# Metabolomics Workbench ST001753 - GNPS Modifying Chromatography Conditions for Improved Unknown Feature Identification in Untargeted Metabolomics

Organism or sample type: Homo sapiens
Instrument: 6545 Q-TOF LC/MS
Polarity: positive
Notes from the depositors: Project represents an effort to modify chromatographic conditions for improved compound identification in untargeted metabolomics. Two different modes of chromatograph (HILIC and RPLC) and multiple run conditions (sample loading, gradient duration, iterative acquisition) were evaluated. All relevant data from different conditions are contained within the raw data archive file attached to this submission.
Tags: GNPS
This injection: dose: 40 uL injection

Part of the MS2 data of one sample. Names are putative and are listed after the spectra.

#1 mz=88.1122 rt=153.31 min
    x=41.0389 y=43 "C3H5+"
    x=42.0342 y=2
    x=43.0545 y=42 "C3H7+"
    x=44.0499 y=16 "C2H6N+"
    x=46.0656 y=100 "C2H8N+"
    x=55.9347 y=5
    x=55.9573 y=7
    x=56.0495 y=3
    x=58.0657 y=11 "C3H8N+"
    x=59.9312 y=2
    x=60.0812 y=17 "C3H10N+"
    x=70.9421 y=3
    x=88.1130 y=15 "precursor"
#2 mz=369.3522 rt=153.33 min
    x=57.0699 y=19 "C4H9+"
    x=71.0857 y=19 "C5H11+"
    x=81.0697 y=39 "C6H9+"
    x=83.0856 y=30 "C6H11+"
    x=95.0856 y=41 "C7H11+"
    x=97.1010 y=19 "C7H13+"
    x=109.1011 y=51 "C8H13+"
    x=121.1011 y=21 "C9H13+"
    x=123.1165 y=24 "C9H15+"
    x=135.1168 y=52 "C10H15+"
    x=147.1168 y=60 "C11H15+"
    x=149.1323 y=26 "C11H17+"
    x=161.1326 y=72 "C12H17+"
    x=163.1481 y=15 "C12H19+"
    x=175.1477 y=28 "C13H19+"
    x=189.1638 y=16 "C14H21+"
    x=215.1781 y=16 "C16H23+"
    x=369.3511 y=100 "precursor"
#3 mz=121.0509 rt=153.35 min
    x=52.0183 y=6 "C3H2N+"
    x=67.0291 y=24 "C3H3N2+"
    x=94.0398 y=71 "C4H4N3+"
    x=121.0506 y=100 "precursor"
#4 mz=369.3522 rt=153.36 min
    x=57.0700 y=22 "C4H9+"
    x=71.0858 y=24 "C5H11+"
    x=81.0698 y=37 "C6H9+"
    x=83.0854 y=34 "C6H11+"
    x=95.0857 y=56 "C7H11+"
    x=97.1012 y=22 "C7H13+"
    x=109.1010 y=57 "C8H13+"
    x=121.1006 y=20 "C9H13+"
    x=123.1167 y=21 "C9H15+"
    x=135.1167 y=59 "C10H15+"
    x=147.1165 y=83 "C11H15+"
    x=149.1325 y=30 "C11H17+"
    x=161.1325 y=82 "C12H17+"
    x=175.1481 y=32 "C13H19+"
    x=189.1637 y=22 "C14H21+"
    x=203.1794 y=20 "C15H23+"
    x=215.1786 y=21 "C16H23+"
    x=369.3512 y=100 "precursor"
#5 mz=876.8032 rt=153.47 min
    x=71.0858 y=3
    x=263.2378 y=6
    x=265.2506 y=2
    x=313.2744 y=5 "C19H37O3+"
    x=341.3044 y=2
    x=551.5012 y=2
    x=575.5021 y=51 "C37H67O4+"
    x=576.5063 y=6
    x=577.5179 y=100 "C37H69O4+"
    x=578.5201 y=15
    x=579.5342 y=51 "C37H71O4+"
    x=580.5377 y=8
    x=603.5331 y=90 "C39H71O4+"
    x=604.5382 y=18
    x=605.5472 y=2
    x=876.7999 y=40 "precursor"
#6 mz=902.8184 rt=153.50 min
    x=603.5342 y=100 "C39H71O4+"
    x=604.5378 y=14
    x=885.7857 y=3
    x=902.8158 y=18 "precursor"
#7 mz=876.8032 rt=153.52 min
    x=57.0700 y=3
    x=81.0698 y=3
    x=239.2378 y=2
    x=263.2396 y=3
    x=265.2513 y=3
    x=313.2736 y=2
    x=339.2870 y=3
    x=575.5023 y=51 "C37H67O4+"
    x=576.5045 y=10
    x=577.5180 y=100 "C37H69O4+"
    x=578.5184 y=14
    x=579.5331 y=54 "C37H71O4+"
    x=580.5351 y=8
    x=603.5341 y=89 "C39H71O4+"
    x=604.5370 y=15
    x=605.5502 y=2
    x=859.7713 y=3
    x=876.7988 y=45 "precursor"
#8 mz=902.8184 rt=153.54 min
    x=603.5344 y=100 "C39H71O4+"
    x=604.5374 y=15
    x=902.8146 y=16 "precursor"
#9 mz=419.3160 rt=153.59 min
    x=43.0546 y=13 "C3H7+"
    x=57.0702 y=50 "C4H9+"
    x=71.0856 y=100 "C5H11+"
    x=72.0895 y=3
    x=85.1012 y=51 "C6H13+"
    x=86.1028 y=3
    x=149.0230 y=79 "C8H5O3+"
    x=150.0264 y=3
    x=167.0334 y=6 "C8H7O4+"
#10 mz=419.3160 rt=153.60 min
    x=43.0546 y=9 "C3H7+"
    x=57.0699 y=56 "C4H9+"
    x=58.0737 y=2
    x=71.0857 y=100 "C5H11+"
    x=72.0889 y=4
    x=85.1012 y=52 "C6H13+"
    x=127.1450 y=2
    x=149.0229 y=92 "C8H5O3+"
    x=150.0264 y=6
    x=338.0298 y=2
#11 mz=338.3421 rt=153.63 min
    x=57.0700 y=100 "C4H9+"
    x=69.0700 y=80 "C5H9+"
    x=71.0857 y=38 "C5H11+"
    x=81.0690 y=39 "C6H9+"
    x=83.0852 y=43 "C6H11+"
    x=85.1010 y=54 "C6H13+"
    x=95.0848 y=50 "C7H11+"
    x=97.1001 y=65 "C7H13+"
    x=100.0750 y=19 "C5H10NO+"
    x=109.1007 y=29 "C8H13+"
    x=111.0794 y=18 "C7H11O+"
    x=111.1171 y=27 "C8H15+"
    x=114.0916 y=40 "C6H12NO+"
    x=123.1159 y=27 "C9H15+"
    x=135.1162 y=36 "C10H15+"
    x=149.1315 y=30 "C11H17+"
    x=163.1463 y=18
    x=303.3041 y=26 "C22H39+"
#12 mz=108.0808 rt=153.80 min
    x=41.0386 y=11 "C3H5+"
    x=42.0341 y=5 "C2H4N+"
    x=46.0653 y=1
    x=53.0367 y=2
    x=54.0326 y=4
    x=55.0186 y=2
    x=62.9992 y=1
    x=65.0388 y=13 "C5H5+"
    x=66.0467 y=3
    x=67.0542 y=18 "C5H7+"
    x=80.0492 y=1 "C5H6N+"
    x=81.0592 y=4
    x=91.0495 y=3
    x=92.0488 y=13 "C6H6N+"
    x=93.0602 y=1
    x=106.0639 y=3
    x=108.0803 y=100 "precursor"
#13 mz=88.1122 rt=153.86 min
    x=41.0388 y=28 "C3H5+"
    x=43.0545 y=41 "C3H7+"
    x=44.0204 y=3
    x=44.0493 y=12 "C2H6N+"
    x=46.0653 y=100 "C2H8N+"
    x=54.0426 y=2
    x=55.9344 y=7
    x=55.9577 y=8
    x=58.0654 y=9 "C3H8N+"
    x=60.0804 y=6 "C3H10N+"
    x=71.9294 y=4
    x=88.1119 y=17 "precursor"
#14 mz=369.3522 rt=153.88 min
    x=57.0703 y=20 "C4H9+"
    x=71.0857 y=28 "C5H11+"
    x=81.0698 y=45 "C6H9+"
    x=83.0854 y=32 "C6H11+"
    x=95.0853 y=50 "C7H11+"
    x=97.1012 y=25 "C7H13+"
    x=107.0853 y=19 "C8H11+"
    x=109.1008 y=58 "C8H13+"
    x=121.1006 y=23 "C9H13+"
    x=123.1166 y=29 "C9H15+"
    x=135.1164 y=62 "C10H15+"
    x=147.1165 y=83 "C11H15+"
    x=149.1322 y=27 "C11H17+"
    x=161.1323 y=81 "C12H17+"
    x=175.1478 y=35 "C13H19+"
    x=189.1642 y=22 "C14H21+"
    x=203.1786 y=18 "C15H23+"
    x=369.3513 y=100 "precursor"
#15 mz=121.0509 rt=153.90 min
    x=40.0181 y=2 "C2H2N+"
    x=43.0290 y=2
    x=52.0186 y=8 "C3H2N+"
    x=67.0294 y=19 "C3H3N2+"
    x=67.0549 y=1
    x=94.0400 y=61 "C4H4N3+"
    x=121.0506 y=100 "precursor"
#16 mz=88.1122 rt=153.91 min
    x=41.0390 y=45 "C3H5+"
    x=43.0545 y=52 "C3H7+"
    x=44.0498 y=20 "C2H6N+"
    x=46.0654 y=100 "C2H8N+"
    x=55.9349 y=4
    x=55.9559 y=6
    x=58.0662 y=9
    x=60.0813 y=21 "C3H10N+"
    x=70.9403 y=3
    x=88.1127 y=15 "precursor"
#17 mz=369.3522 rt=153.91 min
    x=57.0701 y=20 "C4H9+"
    x=69.0699 y=22 "C5H9+"
    x=71.0857 y=22 "C5H11+"
    x=81.0697 y=42 "C6H9+"
    x=83.0856 y=28 "C6H11+"
    x=95.0856 y=58 "C7H11+"
    x=97.1013 y=17 "C7H13+"
    x=109.1011 y=61 "C8H13+"
    x=111.1166 y=18 "C8H15+"
    x=121.1009 y=21 "C9H13+"
    x=123.1165 y=22 "C9H15+"
    x=135.1168 y=50 "C10H15+"
    x=147.1167 y=78 "C11H15+"
    x=149.1324 y=33 "C11H17+"
    x=161.1325 y=80 "C12H17+"
    x=175.1479 y=35 "C13H19+"
    x=189.1634 y=23 "C14H21+"
    x=369.3518 y=100 "precursor"
#18 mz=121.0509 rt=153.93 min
    x=43.0285 y=2
    x=52.0183 y=3 "C3H2N+"
    x=67.0292 y=23 "C3H3N2+"
    x=94.0400 y=56 "C4H4N3+"
    x=121.0506 y=100 "precursor"
#19 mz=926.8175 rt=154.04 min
    x=71.0865 y=5
    x=81.0687 y=8
    x=131.0846 y=5 "C10H11+"
    x=187.1448 y=4
    x=203.1777 y=8
    x=269.2263 y=15 "C20H29+"
    x=287.2352 y=19
    x=341.3033 y=14 "C21H41O3+"
    x=603.5355 y=10 "C39H71O4+"
    x=605.5484 y=100 "C39H73O4+"
    x=606.5503 y=9
    x=625.5182 y=14 "C41H69O4+"
    x=627.5309 y=8
    x=628.5384 y=4
    x=653.5438 y=5
    x=909.7896 y=16
    x=910.8024 y=6
    x=926.8097 y=56 "precursor"
#20 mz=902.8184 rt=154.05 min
    x=603.5349 y=100 "C39H71O4+"
    x=604.5367 y=13
    x=902.8151 y=16 "precursor"

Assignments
1 (88.1122): Tentative composition C5H14N+. Likely class: Organonitrogen compounds.
2 (369.3522): The ion is C27H45+. Likely class: Steroids and steroid derivatives.
3 (121.0509): Level 2: Purine | C5H4N4 | [M+H]+ | c1ncc2nc[nH]c2n1 Regioisomers cannot be ruled out by MS2. Belongs to Organoheterocyclic compounds / Imidazopyrimidines.
4 (369.3522): The ion is C27H45+. Likely class: Steroids and steroid derivatives.
5 (876.8032): triacylglycerol; TG 52:2; C55H102O6; [M+NH4]+.
6 (902.8184): triacylglycerol; TG 54:3; C57H104O6; [M+NH4]+. Only the total of carbons and double bonds is known.
7 (876.8032): [M+NH4]+ of TG 52:2, C55H102O6 (rule-based lipid annotation). Sum composition; the individual chains are not resolved.
8 (902.8184): [M+NH4]+ of TG 54:3, C57H104O6 (rule-based lipid annotation).
9 (419.3160): Neutral formula C26H42O4 ([M+H]+); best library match Bis(3,5,5-trimethylhexyl) phthalate, SMILES CC(CCOC(=O)c1ccccc1C(=O)OCCC(C)CC(C)(C)C)CC(C)(C)C. Stereochemistry is not determined.
10 (419.3160): Neutral formula C26H42O4 ([M+H]+); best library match Bis(3,5,5-trimethylhexyl) phthalate, SMILES CC(CCOC(=O)c1ccccc1C(=O)OCCC(C)CC(C)(C)C)CC(C)(C)C. Ambiguous: Maxacalcitol (C=C1C(=CC=C2CCCC3(C)C2CCC3C(C)OCCC(C)(C)O)CC(O)CC1O) fits too.
11 (338.3421): The ion is C22H44NO+. Likely class: Carboximidic acids and derivatives.
12 (108.0808): C7H9N, [M+H]+: 2,6-Dimethylpyridine or an isomer (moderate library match). Cc1cccc(C)n1. Class: Organoheterocyclic compounds > Pyridines and derivatives.
13 (88.1122): Ion C5H14N+, likely [M+H]+ of C5H13N; structure open. Likely class: Organonitrogen compounds.
Candidates for C5H13N [M+H]+, with the chance of each: N-ethylpropan-1-amine, CCCNCC: 0.16; N,N-dimethylpropan-1-amine, CCCN(C)C: 0.08; N-ethylpropan-2-amine, CCNC(C)C: 0.04; methanidyl-methyl-propan-2-ylazanium, [CH2-][NH+](C)C(C)C: 0.03; not listed: 0.69
14 (369.3522): The ion is C27H45+. Likely class: Steroids and steroid derivatives.
15 (121.0509): Purine, C5H4N4, [M+H]+, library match (level 2). SMILES c1ncc2nc[nH]c2n1. (Organoheterocyclic compounds / Imidazopyrimidines)
16 (88.1122): Tentative composition C5H14N+. Likely class: Organonitrogen compounds.
17 (369.3522): The ion is C27H45+. Likely class: Steroids and steroid derivatives.
18 (121.0509): [M+H]+ of Purine (C5H4N4); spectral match. c1ncc2nc[nH]c2n1. (Imidazopyrimidines)
19 (926.8175): Tentative: TG 56:5 (C59H104O6, [M+NH4]+). (triacylglycerol)
20 (902.8184): Level 3: TG 54:3 | C57H104O6 | [M+NH4]+.
